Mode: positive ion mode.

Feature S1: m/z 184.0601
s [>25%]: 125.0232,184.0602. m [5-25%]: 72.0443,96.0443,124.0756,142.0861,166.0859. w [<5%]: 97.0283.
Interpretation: Composition C8H10NO4+; not identified further. Class: Furans. (p = 1.00). tR 471 s.
Peak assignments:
72.0443 C3H6NO+
96.0443 C5H6NO+
97.0283 C5H5O2+
125.0232 C6H5O3+
184.0602 precursor

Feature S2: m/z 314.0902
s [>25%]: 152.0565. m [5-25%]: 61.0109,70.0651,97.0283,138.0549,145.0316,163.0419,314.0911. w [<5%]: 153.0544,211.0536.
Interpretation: C11H16N5O4S+; most likely C11H15N5O4S as [M+H]+. No structure assigned. Class: 5'-deoxyribonucleosides. (p = 0.93). tR 472 s.
Peak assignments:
61.0109 C2H5S+
70.0651 C4H8N+
97.0283 C5H5O2+
138.0549 C7H8NO2+
145.0316 C6H9O2S+
152.0565 C5H6N5O+
153.0544 C8H9O3+
163.0419 C6H11O3S+
211.0536 C9H11N2O2S+
314.0911 precursor
Structure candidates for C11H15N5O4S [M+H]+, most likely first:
CSCC1OC(n2cnc3c(=O)[nH]c(N)nc32)C(O)C1O (51%)
CSCC1OC(n2c(=O)[nH]c3c(N)ncnc32)C(O)C1O (4%)
none of these (45%)

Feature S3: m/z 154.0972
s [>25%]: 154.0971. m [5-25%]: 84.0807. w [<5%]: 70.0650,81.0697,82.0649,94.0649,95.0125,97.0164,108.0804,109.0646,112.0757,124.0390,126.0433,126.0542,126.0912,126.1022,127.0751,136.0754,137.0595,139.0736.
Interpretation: C7H12N3O+; most likely C7H11N3O as [M+H]+. No structure assigned. (p = 0.91). tR 474 s.
Peak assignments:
70.0650 C4H8N+
81.0697 C6H9+
82.0649 C5H8N+
84.0807 C5H10N+
94.0649 C6H8N+
112.0757 C6H10NO+
126.1022 C6H12N3+
139.0736 C6H9N3O+•
154.0971 precursor

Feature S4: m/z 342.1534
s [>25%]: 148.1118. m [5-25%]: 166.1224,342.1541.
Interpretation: Composition C16H24NO7+; not identified further. Class: Organooxygen compounds. (p = 0.98). tR 475 s.
Peak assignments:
148.1118 C10H14N+
166.1224 C10H16NO+
342.1541 precursor

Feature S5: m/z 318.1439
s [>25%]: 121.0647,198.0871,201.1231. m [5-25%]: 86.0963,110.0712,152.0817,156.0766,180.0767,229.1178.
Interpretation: C16H20N3O4+; most likely C16H19N3O4 as [M+H]+. No structure assigned. Class: Carboxylic acids and derivatives. (p = 0.84). tR 476 s.
Peak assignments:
86.0963 C5H12N+
110.0712 C5H8N3+
121.0647 C8H9O+
152.0817 C7H10N3O+
156.0766 C6H10N3O2+
180.0767 C8H10N3O2+
198.0871 C8H12N3O3+
229.1178 C10H17N2O4+

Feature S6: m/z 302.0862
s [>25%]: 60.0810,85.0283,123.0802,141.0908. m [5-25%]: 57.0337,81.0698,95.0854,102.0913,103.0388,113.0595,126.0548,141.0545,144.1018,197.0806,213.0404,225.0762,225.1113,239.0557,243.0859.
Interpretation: Ion formula probably C12H16NO8+. (p = 0.86). tR 478 s.
Peak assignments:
57.0337 C3H5O+
60.0810 C3H10N+
81.0698 C6H9+
85.0283 C4H5O2+
95.0854 C7H11+
102.0913 C5H12NO+
103.0388 C4H7O3+
113.0595 C6H9O2+
123.0802 C8H11O+
126.0548 C6H8NO2+
141.0545 C7H9O3+
141.0908 C8H13O2+
197.0806 C10H13O4+
225.0762 C11H13O5+
243.0859 C11H15O6+

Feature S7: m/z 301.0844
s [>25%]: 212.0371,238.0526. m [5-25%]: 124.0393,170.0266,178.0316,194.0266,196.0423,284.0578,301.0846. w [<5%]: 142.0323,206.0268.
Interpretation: Composition C12H17N2O5S+; not identified further. Class: Carboxylic acids and derivatives. (p = 1.00). tR 478 s.
Peak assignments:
124.0393 C6H6NO2+
142.0323 C6H8NOS+
170.0266 C7H8NO2S+
178.0316 C9H8NOS+
194.0266 C9H8NO2S+
196.0423 C9H10NO2S+
206.0268 C10H8NO2S+
212.0371 C9H10NO3S+
238.0526 C11H12NO3S+
284.0578 C12H14NO5S+
301.0846 precursor

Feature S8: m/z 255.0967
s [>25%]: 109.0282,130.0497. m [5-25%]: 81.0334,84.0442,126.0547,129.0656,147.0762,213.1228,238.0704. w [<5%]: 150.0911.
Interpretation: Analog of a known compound (CC=CC=CC(=O)NC(CCC(N)=O)C(=O)O); mass difference +13.9793, +O -H2. That gives C11H14N2O5 ([M+H]+). Reads as CH2 oxidized to a carbonyl. The scaffold is a hypothesis. tR 480 s.
Peak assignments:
81.0334 C5H5O+
84.0442 C4H6NO+
109.0282 C6H5O2+
126.0547 C6H8NO2+
129.0656 C5H9N2O2+
130.0497 C5H8NO3+
147.0762 C5H11N2O3+
238.0704 C11H12NO5+

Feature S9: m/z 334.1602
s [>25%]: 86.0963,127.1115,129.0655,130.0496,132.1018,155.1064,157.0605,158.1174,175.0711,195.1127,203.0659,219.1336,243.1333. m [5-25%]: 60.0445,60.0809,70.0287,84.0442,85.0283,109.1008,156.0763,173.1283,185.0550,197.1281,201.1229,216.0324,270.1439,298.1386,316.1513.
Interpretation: C13H24N3O7+; most likely C13H23N3O7 as [M+H]+. No structure assigned. (p = 0.92). tR 481 s.
Peak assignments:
60.0445 C2H6NO+
60.0809 C3H10N+
70.0287 C3H4NO+
84.0442 C4H6NO+
85.0283 C4H5O2+
86.0963 C5H12N+
109.1008 C8H13+
127.1115 C8H15O+
129.0655 C5H9N2O2+
130.0496 C5H8NO3+
132.1018 C6H14NO2+
155.1064 C9H15O2+
156.0763 C6H10N3O2+
157.0605 C6H9N2O3+
158.1174 C8H16NO2+
173.1283 C8H17N2O2+
175.0711 C6H11N2O4+
185.0550 C7H9N2O4+
195.1127 C10H15N2O2+
197.1281 C10H17N2O2+
201.1229 C9H17N2O3+
203.0659 C7H11N2O5+
219.1336 C9H19N2O4+
243.1333 C11H19N2O4+
270.1439 C12H20N3O4+
298.1386 C13H20N3O5+
Structure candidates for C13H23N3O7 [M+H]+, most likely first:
Ser-Asp-Leu, CC(C)CC(NC(=O)C(CC(=O)O)NC(=O)C(N)CO)C(=O)O (8%)
Ser-Asp-Ile, CCC(C)C(NC(=O)C(CC(=O)O)NC(=O)C(N)CO)C(=O)O (5%)
none of these (87%)

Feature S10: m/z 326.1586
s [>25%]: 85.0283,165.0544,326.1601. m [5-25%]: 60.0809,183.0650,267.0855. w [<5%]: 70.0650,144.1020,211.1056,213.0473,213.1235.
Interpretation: Level 3: related to the [M]+ ion of Phenylpropionyl-carnitine, C[N+](C)(C)CC(CC(=O)O)OC(=O)CCc1ccccc1, with +O2 (+31.9898 Da). That gives C16H24NO6+. Likely change: two more oxygens. The scaffold is a hypothesis. tR 483 s.
Peak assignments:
60.0809 C3H10N+
85.0283 C4H5O2+
144.1020 C7H14NO2+
165.0544 C9H9O3+
267.0855 C13H15O6+
326.1601 precursor

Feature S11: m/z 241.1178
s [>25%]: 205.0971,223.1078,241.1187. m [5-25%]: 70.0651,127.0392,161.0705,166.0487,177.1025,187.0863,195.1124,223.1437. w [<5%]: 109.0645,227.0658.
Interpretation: C11H17N2O4+; most likely C11H16N2O4 as [M+H]+. No structure assigned. (p = 0.92). tR 483 s.
Peak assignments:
70.0651 C4H8N+
109.0645 C7H9O+
127.0392 C6H7O3+
161.0705 C9H9N2O+
166.0487 C8H8NO3+
177.1025 C10H13N2O+
187.0863 C11H11N2O+
195.1124 C10H15N2O2+
205.0971 C11H13N2O2+
223.1078 C11H15N2O3+
241.1187 precursor
Structure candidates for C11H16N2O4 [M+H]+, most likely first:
3-[3,5-bis(2-hydroxyethyl)pyrazin-2-yl]propanoic acid, O=C(O)CCc1ncc(CCO)nc1CCO (6%)
3-[3,6-bis(2-hydroxyethyl)pyrazin-2-yl]propanoic acid, O=C(O)CCc1nc(CCO)cnc1CCO (5%)
none of these (89%)

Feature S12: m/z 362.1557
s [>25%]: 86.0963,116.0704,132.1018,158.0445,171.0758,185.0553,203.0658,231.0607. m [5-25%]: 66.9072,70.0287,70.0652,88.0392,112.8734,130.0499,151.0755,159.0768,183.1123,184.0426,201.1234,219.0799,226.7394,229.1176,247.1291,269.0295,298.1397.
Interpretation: C14H24N3O8+; most likely C14H23N3O8 as [M+H]+. No structure assigned. Class: Polypeptides. (p = 0.95). tR 487 s.
Peak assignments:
70.0287 C3H4NO+
70.0652 C4H8N+
86.0963 C5H12N+
88.0392 C3H6NO2+
116.0704 C5H10NO2+
130.0499 C5H8NO3+
132.1018 C6H14NO2+
151.0755 C9H11O2+
158.0445 C6H8NO4+
159.0768 C6H11N2O3+
171.0758 C7H11N2O3+
183.1123 C9H15N2O2+
185.0553 C7H9N2O4+
201.1234 C9H17N2O3+
203.0658 C7H11N2O5+
229.1176 C10H17N2O4+
231.0607 C8H11N2O6+
247.1291 C10H19N2O5+
298.1397 C13H20N3O5+
Structure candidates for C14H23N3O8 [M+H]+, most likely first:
Asp-Asp-Leu, CC(C)CC(NC(=O)C(CC(=O)O)NC(=O)C(N)CC(=O)O)C(=O)O (14%)
Asp-Asp-Ile, CCC(C)C(NC(=O)C(CC(=O)O)NC(=O)C(N)CC(=O)O)C(=O)O (13%)
none of these (73%)

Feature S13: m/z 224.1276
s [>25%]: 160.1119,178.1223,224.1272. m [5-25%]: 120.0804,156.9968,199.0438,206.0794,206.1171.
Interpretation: C12H17NO3, [M+H]+, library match (level 2). SMILES CC(O)CNC(Cc1ccccc1)C(=O)O. tR 488 s.
Peak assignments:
120.0804 C8H10N+ phenylalanine immonium
160.1119 C11H14N+
178.1223 C11H16NO+
206.1171 C12H16NO2+
224.1272 precursor

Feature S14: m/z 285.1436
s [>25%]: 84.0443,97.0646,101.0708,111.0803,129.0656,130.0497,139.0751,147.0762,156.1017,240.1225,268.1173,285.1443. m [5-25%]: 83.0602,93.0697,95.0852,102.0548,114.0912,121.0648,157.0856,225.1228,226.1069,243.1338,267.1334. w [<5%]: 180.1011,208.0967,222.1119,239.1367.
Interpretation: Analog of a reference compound (CCCC=CC(=O)NC(CCC(N)=O)C(=O)O); mass difference +42.0106, +C2H2O. Formula C13H20N2O5, [M+H]+. The formula is firmer than the structure. tR 491 s.
Peak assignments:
83.0602 C4H7N2+
84.0443 C4H6NO+
97.0646 C6H9O+
101.0708 C4H9N2O+
102.0548 C4H8NO2+
111.0803 C7H11O+
114.0912 C6H12NO+
129.0656 C5H9N2O2+
130.0497 C5H8NO3+
139.0751 C8H11O2+
147.0762 C5H11N2O3+
156.1017 C8H14NO2+
180.1011 C10H14NO2+
222.1119 C12H16NO3+
225.1228 C11H17N2O3+
226.1069 C11H16NO4+
240.1225 C12H18NO4+
243.1338 C11H19N2O4+
267.1334 C13H19N2O4+
268.1173 C13H18NO5+
285.1443 precursor

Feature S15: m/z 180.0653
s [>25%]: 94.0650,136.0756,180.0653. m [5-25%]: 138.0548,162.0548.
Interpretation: [M+H]+ of 4-Acetamidobenzoic acid (C9H9NO3); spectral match. CC(=O)Nc1ccc(C(=O)O)cc1 Regioisomers cannot be ruled out by MS2. tR 492 s.
Peak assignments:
94.0650 C6H8N+
136.0756 C8H10NO+
138.0548 C7H8NO2+
162.0548 C9H8NO2+
180.0653 precursor

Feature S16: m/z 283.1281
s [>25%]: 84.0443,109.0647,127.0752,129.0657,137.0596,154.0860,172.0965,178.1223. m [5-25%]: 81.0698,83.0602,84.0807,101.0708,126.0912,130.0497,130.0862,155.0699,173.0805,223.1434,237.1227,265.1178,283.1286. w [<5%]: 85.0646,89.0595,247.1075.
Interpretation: Composition C13H19N2O5+; not identified further. Class: Carboxylic acids and derivatives. (p = 0.99). tR 492 s.
Peak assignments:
81.0698 C6H9+
83.0602 C4H7N2+
84.0443 C4H6NO+
84.0807 C5H10N+
85.0646 C5H9O+
89.0595 C4H9O2+
101.0708 C4H9N2O+
109.0647 C7H9O+
126.0912 C7H12NO+
127.0752 C7H11O2+
129.0657 C5H9N2O2+
130.0497 C5H8NO3+
130.0862 C6H12NO2+
137.0596 C8H9O2+
154.0860 C8H12NO2+
155.0699 C8H11O3+
172.0965 C8H14NO3+
173.0805 C8H13O4+
178.1223 C11H16NO+
237.1227 C12H17N2O3+
247.1075 C13H15N2O3+
265.1178 C13H17N2O4+
283.1286 precursor

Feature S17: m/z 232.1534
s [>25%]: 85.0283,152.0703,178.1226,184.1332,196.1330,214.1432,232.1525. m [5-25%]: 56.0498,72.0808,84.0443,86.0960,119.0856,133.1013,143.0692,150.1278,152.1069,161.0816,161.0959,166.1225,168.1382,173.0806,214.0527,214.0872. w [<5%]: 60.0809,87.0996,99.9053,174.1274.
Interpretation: Lipid: CAR 4:0 (C11H21NO4, [M+H]+). tR 492 s.
Peak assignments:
56.0498 C3H6N+
60.0809 C3H10N+
72.0808 C4H10N+
84.0443 C4H6NO+
85.0283 C4H5O2+
86.0960 C5H12N+
119.0856 C9H11+
133.1013 C10H13+
143.0692 C7H11O3+
150.1278 C10H16N+
152.0703 C8H10NO2+
152.1069 C9H14NO+
161.0959 C11H13O+
166.1225 C10H16NO+
168.1382 C10H18NO+
173.0806 C8H13O4+
178.1226 C11H16NO+
184.1332 C10H18NO2+
196.1330 C11H18NO2+
214.1432 C11H20NO3+
232.1525 precursor

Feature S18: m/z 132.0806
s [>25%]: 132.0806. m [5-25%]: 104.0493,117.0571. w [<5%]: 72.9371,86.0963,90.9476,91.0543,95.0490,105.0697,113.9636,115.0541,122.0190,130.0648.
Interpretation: Composition C9H10N+; not identified further. (p = 1.00). tR 495 s.
Peak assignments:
91.0543 C7H7+
104.0493 C7H6N+
105.0697 C8H9+
115.0541 C9H7+
117.0571 C8H7N+•
132.0806 precursor

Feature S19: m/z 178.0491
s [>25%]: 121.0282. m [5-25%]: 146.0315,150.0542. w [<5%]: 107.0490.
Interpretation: Composition C9H8NO3+; not identified further. (p = 0.99). tR 500 s.
Peak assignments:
107.0490 C7H7O+
121.0282 C7H5O2+
150.0542 C8H8NO2+

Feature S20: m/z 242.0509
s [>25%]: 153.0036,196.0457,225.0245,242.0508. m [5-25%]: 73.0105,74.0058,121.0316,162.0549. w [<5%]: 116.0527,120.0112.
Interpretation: C7H16NO4S2+; most likely C7H15NO4S2 as [M+H]+. No structure assigned. Class: Carboxylic acids and derivatives. (p = 1.00). tR 500 s.
Peak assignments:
73.0105 C3H5S+
74.0058 C2H4NS+
116.0527 C5H10NS+
120.0112 C3H6NO2S+
121.0316 C4H9O2S+
153.0036 C4H9O2S2+
196.0457 C6H14NO2S2+
225.0245 C7H13O4S2+
242.0508 precursor
Structure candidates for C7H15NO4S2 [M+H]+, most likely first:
2-amino-3-(3-methylsulfonylpropylsulfanyl)propanoic acid, CS(=O)(=O)CCCSCC(N)C(=O)O (in silico) (13%)
none of these (87%)

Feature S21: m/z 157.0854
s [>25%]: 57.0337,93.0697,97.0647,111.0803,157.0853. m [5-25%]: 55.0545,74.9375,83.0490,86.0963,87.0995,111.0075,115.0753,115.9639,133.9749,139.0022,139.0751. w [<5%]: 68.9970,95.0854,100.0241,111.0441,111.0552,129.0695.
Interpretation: Composition C8H13O3+; not identified further. (p = 1.00). tR 502 s.
Peak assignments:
55.0545 C4H7+
57.0337 C3H5O+
68.9970 C3HO2+
83.0490 C5H7O+
93.0697 C7H9+
95.0854 C7H11+
97.0647 C6H9O+
111.0441 C6H7O2+
111.0803 C7H11O+
115.0753 C6H11O2+
139.0751 C8H11O2+
157.0853 precursor

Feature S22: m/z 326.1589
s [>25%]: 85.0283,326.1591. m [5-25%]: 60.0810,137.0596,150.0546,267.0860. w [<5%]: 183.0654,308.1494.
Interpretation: C16H24NO6+; most likely C16H23NO6 as [M+H]+. No structure assigned. (p = 0.95). tR 503 s.
Peak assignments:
60.0810 C3H10N+
85.0283 C4H5O2+
137.0596 C8H9O2+
150.0546 C8H8NO2+
183.0654 C9H11O4+
267.0860 C13H15O6+
308.1494 C16H22NO5+
326.1591 precursor
Structure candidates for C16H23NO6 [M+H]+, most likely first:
COc1cc(CC(=O)OC(CC(=O)[O-])C[N+](C)(C)C)ccc1O (in silico) (15%)
none of these (85%)

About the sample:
Source: Homo sapiens
Treatment: nonsmokers
Material: urine
Method: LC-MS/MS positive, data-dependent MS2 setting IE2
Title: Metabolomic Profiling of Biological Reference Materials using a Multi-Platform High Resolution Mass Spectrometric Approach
